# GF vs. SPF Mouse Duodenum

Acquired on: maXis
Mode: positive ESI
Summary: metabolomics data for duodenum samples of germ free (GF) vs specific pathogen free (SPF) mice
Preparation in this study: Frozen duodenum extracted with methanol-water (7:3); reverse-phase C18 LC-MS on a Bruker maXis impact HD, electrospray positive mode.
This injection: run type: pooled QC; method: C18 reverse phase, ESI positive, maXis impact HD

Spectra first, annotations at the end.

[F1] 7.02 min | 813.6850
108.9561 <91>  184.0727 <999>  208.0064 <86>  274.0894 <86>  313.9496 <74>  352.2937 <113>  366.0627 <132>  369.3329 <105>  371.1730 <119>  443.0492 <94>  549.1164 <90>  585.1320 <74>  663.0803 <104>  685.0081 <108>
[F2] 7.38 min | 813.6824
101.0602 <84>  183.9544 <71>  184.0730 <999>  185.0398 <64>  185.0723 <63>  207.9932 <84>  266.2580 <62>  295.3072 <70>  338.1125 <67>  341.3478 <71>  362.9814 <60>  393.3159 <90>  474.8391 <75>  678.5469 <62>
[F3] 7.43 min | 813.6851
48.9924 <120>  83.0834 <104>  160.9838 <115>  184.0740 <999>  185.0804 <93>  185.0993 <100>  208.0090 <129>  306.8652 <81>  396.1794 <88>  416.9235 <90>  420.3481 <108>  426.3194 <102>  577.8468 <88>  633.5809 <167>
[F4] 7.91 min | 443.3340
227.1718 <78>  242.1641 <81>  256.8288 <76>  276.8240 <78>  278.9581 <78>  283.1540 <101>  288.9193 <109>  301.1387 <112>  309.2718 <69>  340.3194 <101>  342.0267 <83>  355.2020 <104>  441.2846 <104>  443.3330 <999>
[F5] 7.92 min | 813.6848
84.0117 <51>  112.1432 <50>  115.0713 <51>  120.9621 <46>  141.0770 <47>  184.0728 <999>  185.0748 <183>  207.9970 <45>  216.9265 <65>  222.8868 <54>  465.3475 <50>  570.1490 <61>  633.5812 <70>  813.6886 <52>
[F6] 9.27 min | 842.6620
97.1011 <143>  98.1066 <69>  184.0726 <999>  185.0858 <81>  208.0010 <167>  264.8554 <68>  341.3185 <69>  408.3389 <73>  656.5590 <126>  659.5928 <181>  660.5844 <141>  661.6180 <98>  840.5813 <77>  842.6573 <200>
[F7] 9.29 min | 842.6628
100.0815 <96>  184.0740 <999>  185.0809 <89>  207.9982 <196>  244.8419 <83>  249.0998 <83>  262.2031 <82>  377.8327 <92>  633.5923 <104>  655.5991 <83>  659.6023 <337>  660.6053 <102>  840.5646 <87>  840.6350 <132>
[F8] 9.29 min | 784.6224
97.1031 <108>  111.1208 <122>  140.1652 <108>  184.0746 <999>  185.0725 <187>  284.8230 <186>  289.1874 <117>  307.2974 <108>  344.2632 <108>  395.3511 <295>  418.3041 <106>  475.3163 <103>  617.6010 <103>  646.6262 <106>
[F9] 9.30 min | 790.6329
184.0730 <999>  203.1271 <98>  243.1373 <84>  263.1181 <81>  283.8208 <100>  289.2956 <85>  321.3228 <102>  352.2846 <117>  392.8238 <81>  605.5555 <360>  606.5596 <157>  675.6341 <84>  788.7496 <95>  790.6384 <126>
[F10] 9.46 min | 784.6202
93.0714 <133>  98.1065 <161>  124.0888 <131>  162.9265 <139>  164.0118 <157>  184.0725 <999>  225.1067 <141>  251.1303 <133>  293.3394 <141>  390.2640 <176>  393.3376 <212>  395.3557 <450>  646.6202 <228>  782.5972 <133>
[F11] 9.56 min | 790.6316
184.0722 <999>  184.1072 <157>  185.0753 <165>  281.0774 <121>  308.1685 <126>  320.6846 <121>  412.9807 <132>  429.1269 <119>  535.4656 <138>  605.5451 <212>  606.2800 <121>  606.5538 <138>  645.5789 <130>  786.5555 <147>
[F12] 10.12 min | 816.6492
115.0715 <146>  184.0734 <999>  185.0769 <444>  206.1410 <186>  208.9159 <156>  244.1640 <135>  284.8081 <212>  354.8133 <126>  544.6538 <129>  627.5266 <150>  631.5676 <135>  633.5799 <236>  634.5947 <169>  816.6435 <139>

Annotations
F1 (813.6850): Level 3: SM 42:2;O2 | C47H93N2O6P | [M+H]+.
F2 (813.6824): Lipid: SM 42:2;O2 (C47H93N2O6P, [M+H]+). Only the total of carbons and double bonds is known.
F3 (813.6851): sphingomyelin; SM 42:2;O2; C47H93N2O6P; [M+H]+.
F4 (443.3340): Not annotated.
F5 (813.6848): [M+H]+ of SM 42:2;O2, C47H93N2O6P (rule-based lipid annotation).
F6 (842.6620): Fragments are those of a phosphatidylcholine. Mass fits PC 40:2, C48H92NO8P, as [M+H]+. Only the total of carbons and double bonds is known.
F7 (842.6628): Lipid: PC 40:2 (C48H92NO8P, [M+H]+).
F8 (784.6224): The ion is best explained as C45H87NO7P+.
F9 (790.6329): Fragments are those of a phosphatidylcholine. Mass fits PC 36:0, C44H88NO8P, as [M+H]+. Sum composition; the individual chains are not resolved.
F10 (784.6202): Ion formula probably C45H87NO7P+. Class: Glycerophospholipids. Estimated probability 0.58.
F11 (790.6316): Fragments are those of a phosphatidylcholine. Mass fits PC 36:0, C44H88NO8P, as [M+H]+. Only the total of carbons and double bonds is known.
F12 (816.6492): Level 3: PC 38:1 | C46H90NO8P | [M+H]+.
